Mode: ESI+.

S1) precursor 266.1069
266.1068	99 [C11H16N5OS+ precursor]
251.0828	8
248.0962	39 [C11H14N5S+ (loss of H2O)]
210.0441	20 [C7H8N5OS+ (loss of C4H8)]
198.0443	43 [C6H8N5OS+ (loss of C5H8)]
192.0336	9 [C7H6N5S+ (loss of C4H10O)]
183.0208	5
180.0337	75 [C6H6N5S+ (loss of C5H10O)]
152.0566	17 [C5H6N5O+]
121.0510	42 [C5H5N4+]
84.0561	100 [C3H6N3+]
69.0705	37 [C5H9+]
-> C11H16N5OS+; most likely C11H15N5OS as [M+H]+. No structure assigned. Class: Imidazopyrimidines. Estimated probability 0.91. RT = 7.4 min.
Candidates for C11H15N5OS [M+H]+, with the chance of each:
- CC(C)=CCNc1nc(S(C)=O)nc2nc[nH]c12 (in silico) 21%
- none of these 79%

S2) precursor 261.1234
261.1265	44
243.1154	14
242.1174	19
224.1071	16
219.1210	12
218.1175	19 [C13H16NO2+ (loss of HNCO)]
215.1173	56 [C13H15N2O+ (loss of CH2O2)]
214.1223	42
205.0966	37 [C11H13N2O2+ (loss of C3H4O)]
200.2003	23
197.1155	11
196.1121	34
188.0706	100 [C11H10NO2+ (loss of C3H7NO)]
185.1158	15
184.1121	58 [C13H14N+ (loss of CH3NO3)]
172.1125	14 [C12H14N+ (loss of C2H3NO3)]
162.1274	23 [C11H16N+ (loss of C3HNO3)]
159.0917	71 [C10H11N2+]
146.0601	14 [C9H8NO+]
130.0651	26 [C9H8N+]
120.0808	16 [C8H10N+]
84.0813	11 [C5H10N+]
-> The ion is C14H17N2O3+. Class: Carboxylic acids and derivatives. Estimated probability 0.99. RT = 7.5 min

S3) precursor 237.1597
237.1597	81 [C13H21N2O2+ precursor]
220.1528	8
219.1490	100 [C13H19N2O+ (loss of H2O)]
218.0813	14
201.1385	8 [C13H17N2+ (loss of 2 H2O)]
197.1285	9 [C10H17N2O2+ (loss of C3H4)]
192.1134	10 [C12H16O2+•]
172.9774	12
151.0863	6 [C8H11N2O+ (loss of C5H10O)]
136.0841	11
123.0554	71 [C6H7N2O+]
120.0445	9 [C7H6NO+]
111.0556	36 [C5H7N2O+]
109.1013	6 [C8H13+]
69.0453	9 [C3H5N2+]
-> C13H21N2O2+; most likely C13H20N2O2 as [M+H]+. No structure assigned. Estimated probability 0.93. RT = 7.5 min

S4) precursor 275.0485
275.0487	20 [C13H11N2O3S+ precursor]
258.0757	6
257.1326	6
257.0377	100 [C13H9N2O2S+ (loss of H2O)]
239.0272	51 [C13H7N2OS+ (loss of 2 H2O)]
228.1017	13
216.0302	5
215.0269	96 [C11H7N2OS+ (loss of C2H4O2)]
213.1406	4
200.0703	4 [C12H10NO2+ (loss of CHNOS)]
188.0162	31 [C10H6NOS+ (loss of C3H5NO2)]
131.0686	4
130.0650	7 [C9H8N+]
121.0649	7
-> C13H11N2O3S+; most likely C13H10N2O3S as [M+H]+. No structure assigned. Estimated probability 0.92. RT = 7.5 min

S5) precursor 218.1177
218.1188	36 [C13H16NO2+ precursor]
200.1068	83 [C13H14NO+ (loss of H2O)]
194.9819	19
185.0836	8
176.9716	54
176.0705	35 [C10H10NO2+ (loss of C3H6)]
172.1120	67 [C12H14N+ (loss of CH2O2)]
172.0757	16 [C11H10NO+ (loss of C2H6O)]
171.0680	8
163.0501	10
158.0597	8 [C10H8NO+ (loss of C3H8O)]
156.1747	16
147.0316	4
146.9611	5
146.0601	4 [C9H8NO+ (loss of C4H8O)]
131.0687	12
130.0652	100 [C9H8N+ (loss of C4H8O2)]
128.9510	11
-> The ion is C13H16NO2+. Class: Indoles and derivatives. Estimated probability 1.00. RT = 7.5 min

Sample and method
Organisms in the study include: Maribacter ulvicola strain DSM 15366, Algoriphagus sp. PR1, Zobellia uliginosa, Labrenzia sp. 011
Sample: medium: marine broth; extract: SPE with methanol steps (20, 50, 100%)
Study: SPE extracts of four marine bacteria cultured in marine broth
